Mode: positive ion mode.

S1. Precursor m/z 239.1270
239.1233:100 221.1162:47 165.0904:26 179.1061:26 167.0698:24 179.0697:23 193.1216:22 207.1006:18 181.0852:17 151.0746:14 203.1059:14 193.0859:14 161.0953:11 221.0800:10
Ion formula C13H19O4+; adduct and structure open. Estimated probability 1.00. RT = 305 s.
Peak formulas, by exact mass: 221.1162 = C13H17O3+ | 207.1006 = C12H15O3+ | 203.1059 = C13H15O2+ | 193.1216 = C12H17O2+ | 193.0859 = C11H13O3+ | 181.0852 = C10H13O3+ | 179.1061 = C11H15O2+ | 179.0697 = C10H11O3+ | 167.0698 = C9H11O3+ | 165.0904 = C10H13O2+ | 161.0953 = C11H13O+ | 151.0746 = C9H11O2+

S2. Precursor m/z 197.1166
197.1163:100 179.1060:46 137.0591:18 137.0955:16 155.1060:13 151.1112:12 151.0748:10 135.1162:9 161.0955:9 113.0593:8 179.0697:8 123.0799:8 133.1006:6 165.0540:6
Ion formula C11H17O3+; adduct and structure open. Estimated probability 1.00. RT = 268 s.
Peak formulas, by exact mass: 197.1163 = C11H17O3+ precursor | 179.1060 = C11H15O2+ | 161.0955 = C11H13O+ | 155.1060 = C9H15O2+ | 151.1112 = C10H15O+ | 151.0748 = C9H11O2+ | 137.0955 = C9H13O+ | 137.0591 = C8H9O2+ | 135.1162 = C10H15+ | 133.1006 = C10H13+ | 123.0799 = C8H11O+ | 113.0593 = C6H9O2+

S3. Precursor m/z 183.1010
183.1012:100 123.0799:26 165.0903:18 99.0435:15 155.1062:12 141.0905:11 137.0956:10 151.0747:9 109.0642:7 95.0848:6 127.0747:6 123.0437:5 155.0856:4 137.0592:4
Ion formula C10H15O3+; adduct and structure open. Estimated probability 1.00. RT = 300 s.
Peak formulas, by exact mass: 183.1012 = C10H15O3+ precursor | 165.0903 = C10H13O2+ | 155.1062 = C9H15O2+ | 151.0747 = C9H11O2+ | 141.0905 = C8H13O2+ | 137.0956 = C9H13O+ | 137.0592 = C8H9O2+ | 127.0747 = C7H11O2+ | 123.0799 = C8H11O+ | 123.0437 = C7H7O2+ | 109.0642 = C7H9O+ | 99.0435 = C5H7O2+ | 95.0848 = C7H11+

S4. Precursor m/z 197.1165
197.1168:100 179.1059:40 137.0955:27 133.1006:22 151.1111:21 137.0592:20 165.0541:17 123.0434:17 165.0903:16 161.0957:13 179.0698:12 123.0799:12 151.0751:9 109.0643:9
C11H17O3+; most likely C11H16O3 as [M+H]+. No structure assigned. Estimated probability 0.88. RT = 308 s.
Peak formulas, by exact mass: 197.1168 = C11H17O3+ precursor | 179.1059 = C11H15O2+ | 165.0903 = C10H13O2+ | 161.0957 = C11H13O+ | 151.1111 = C10H15O+ | 151.0751 = C9H11O2+ | 137.0955 = C9H13O+ | 137.0592 = C8H9O2+ | 133.1006 = C10H13+ | 123.0799 = C8H11O+ | 123.0434 = C7H7O2+ | 109.0643 = C7H9O+
Candidates for C11H16O3 [M+H]+, with the chance of each: Loliolide, CC1(C)CC(O)CC2(C)OC(=O)C=C12 0.24 | not listed 0.76

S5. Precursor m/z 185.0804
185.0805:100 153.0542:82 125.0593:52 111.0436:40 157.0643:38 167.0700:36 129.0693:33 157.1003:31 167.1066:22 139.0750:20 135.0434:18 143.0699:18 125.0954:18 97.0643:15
C9H13O4+; most likely C9H12O4 as [M+H]+. No structure assigned. Estimated probability 0.80. RT = 282 s.
Peak formulas, by exact mass: 185.0805 = C9H13O4+ precursor | 167.0700 = C9H11O3+ | 153.0542 = C8H9O3+ | 143.0699 = C7H11O3+ | 139.0750 = C8H11O2+ | 135.0434 = C8H7O2+ | 125.0593 = C7H9O2+ | 111.0436 = C6H7O2+ | 97.0643 = C6H9O+
Candidates for C9H12O4 [M+H]+, with the chance of each: nigrosporione A, COC1=CC(=O)C2(C)COC(O)C12 0.10 | Annularin H, CCC(=O)CC1OC(=O)C=C1OC 0.04 | methyl 2-acetyl-5-oxocyclopentane-1-carboxylate, COC(=O)C1C(=O)CCC1C(C)=O 0.04 | not listed 0.82

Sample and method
Source given for the study: environmental samples
Mass spectrometer: LTQ Orbitrap Elite
Study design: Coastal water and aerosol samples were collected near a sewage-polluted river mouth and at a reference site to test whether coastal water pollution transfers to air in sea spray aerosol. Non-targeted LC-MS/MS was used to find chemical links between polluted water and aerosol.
Material: sea spray aerosol on filter
Title: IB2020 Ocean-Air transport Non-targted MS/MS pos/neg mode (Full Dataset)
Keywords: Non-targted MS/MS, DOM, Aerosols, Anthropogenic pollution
